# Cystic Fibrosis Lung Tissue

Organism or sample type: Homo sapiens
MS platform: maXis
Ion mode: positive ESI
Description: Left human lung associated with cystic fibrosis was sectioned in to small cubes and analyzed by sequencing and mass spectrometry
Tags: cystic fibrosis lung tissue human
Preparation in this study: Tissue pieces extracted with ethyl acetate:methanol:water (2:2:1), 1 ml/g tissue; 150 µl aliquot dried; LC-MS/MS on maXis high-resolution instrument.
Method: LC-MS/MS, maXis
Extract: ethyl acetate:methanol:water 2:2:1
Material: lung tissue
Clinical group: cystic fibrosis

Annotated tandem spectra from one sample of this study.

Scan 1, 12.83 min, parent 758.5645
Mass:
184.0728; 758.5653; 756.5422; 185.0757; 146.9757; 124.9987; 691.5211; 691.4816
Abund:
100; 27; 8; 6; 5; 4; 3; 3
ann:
-; C42H81NO8P+ (precursor); -; -; -; C2H6O4P+; -; -
Annotation: Lipid: PC 34:2 (C42H80NO8P, [M+H]+). Only the total of carbons and double bonds is known.

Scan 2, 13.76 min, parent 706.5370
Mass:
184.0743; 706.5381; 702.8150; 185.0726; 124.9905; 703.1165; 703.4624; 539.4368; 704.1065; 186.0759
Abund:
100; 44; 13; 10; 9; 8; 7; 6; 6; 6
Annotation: phosphatidylcholine; PC 30:0; C38H76NO8P; [M+H]+.

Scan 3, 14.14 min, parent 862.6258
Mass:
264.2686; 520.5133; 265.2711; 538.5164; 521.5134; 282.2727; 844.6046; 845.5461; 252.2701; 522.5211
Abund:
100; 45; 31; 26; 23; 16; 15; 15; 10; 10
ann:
C18H34N+; -; -; C34H68NO3+; -; -; -; -; -; C34H68NO2+
Annotation: Lipid Hex2Cer 34:1;O2 (C46H87NO13, [M+H]+); chains and positions are not fixed. Confidence 0.94.

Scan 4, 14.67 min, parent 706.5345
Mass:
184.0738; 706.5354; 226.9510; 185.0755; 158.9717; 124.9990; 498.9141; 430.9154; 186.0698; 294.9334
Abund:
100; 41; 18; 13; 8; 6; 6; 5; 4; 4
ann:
-; C38H77NO8P+ (precursor); -; -; -; C2H6O4P+; -; -; -; -
Annotation: Lipid: PC 30:0 (C38H76NO8P, [M+H]+). Only the total of carbons and double bonds is known.

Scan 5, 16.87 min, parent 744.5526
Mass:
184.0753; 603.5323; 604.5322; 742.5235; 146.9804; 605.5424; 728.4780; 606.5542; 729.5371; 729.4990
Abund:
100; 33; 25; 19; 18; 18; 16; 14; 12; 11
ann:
-; C39H71O4+ loss of C2H8NO4P; -; -; -; -; -; -; -; -
Annotation: Composition C41H79NO8P+; not identified further. Confidence 0.96.

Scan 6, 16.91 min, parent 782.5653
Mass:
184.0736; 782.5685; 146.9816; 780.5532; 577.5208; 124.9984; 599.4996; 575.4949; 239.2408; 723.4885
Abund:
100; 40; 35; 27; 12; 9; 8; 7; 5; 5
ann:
-; C42H82NNaO8P+ (precursor); C2H5NaO4P+; -; -; -; -; -; -; C39H73NaO8P+ loss of C3H9N
Annotation: Composition C42H82NNaO8P+; not identified further. Confidence 0.97.

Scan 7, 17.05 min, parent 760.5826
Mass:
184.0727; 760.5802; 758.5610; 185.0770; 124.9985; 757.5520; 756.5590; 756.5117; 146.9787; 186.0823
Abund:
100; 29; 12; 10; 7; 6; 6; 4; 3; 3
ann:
-; C42H83NO8P+ (precursor); -; -; C2H6O4P+; -; -; -; -; -
Annotation: Ion C42H83NO8P+, likely [M+H]+ of C42H82NO8P; structure open. Confidence 0.93.
